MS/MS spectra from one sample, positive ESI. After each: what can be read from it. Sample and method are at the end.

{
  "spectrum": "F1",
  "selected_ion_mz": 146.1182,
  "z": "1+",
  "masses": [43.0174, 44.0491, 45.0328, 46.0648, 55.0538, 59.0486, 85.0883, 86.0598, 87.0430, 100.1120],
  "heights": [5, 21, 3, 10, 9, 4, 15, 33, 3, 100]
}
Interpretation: Ion formula C7H16NO2+; adduct and structure open. Likely class: Carboxylic acids and derivatives. (p = 1.00). RT = 10.5 min.
Peak assignments: 100.1120 = C6H14N+; 86.0598 = C4H8NO+; 59.0486 = C3H7O+; 55.0538 = C4H7+; 46.0648 = C2H8N+; 44.0491 = C2H6N+; 43.0174 = C2H3O+

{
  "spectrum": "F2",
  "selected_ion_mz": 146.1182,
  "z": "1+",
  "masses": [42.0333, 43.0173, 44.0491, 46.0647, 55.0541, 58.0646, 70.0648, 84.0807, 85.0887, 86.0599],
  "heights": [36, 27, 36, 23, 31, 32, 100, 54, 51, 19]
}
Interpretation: Ion formula C7H16NO2+; adduct and structure open. (p = 1.00). RT = 10.5 min.
Peak assignments: 86.0599 = C4H8NO+; 84.0807 = C5H10N+; 70.0648 = C4H8N+; 58.0646 = C3H8N+; 55.0541 = C4H7+; 46.0647 = C2H8N+; 44.0491 = C2H6N+; 43.0173 = C2H3O+; 42.0333 = C2H4N+

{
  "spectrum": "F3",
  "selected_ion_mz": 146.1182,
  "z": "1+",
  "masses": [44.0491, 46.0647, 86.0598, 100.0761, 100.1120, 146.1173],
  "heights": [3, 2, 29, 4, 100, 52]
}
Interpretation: Ion formula C7H16NO2+; adduct and structure open. Likely class: Carboxylic acids and derivatives. (p = 1.00). RT = 10.5 min.
Peak assignments: 146.1173 = precursor; 100.1120 = C6H14N+; 100.0761 = C5H10NO+; 86.0598 = C4H8NO+

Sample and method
Sample origin: Mus musculus
Acquired on: Agilent 6545 series quadrupole
Time: day 5
Material: feces
Mouse group: C
Strain: C57BL/6
Data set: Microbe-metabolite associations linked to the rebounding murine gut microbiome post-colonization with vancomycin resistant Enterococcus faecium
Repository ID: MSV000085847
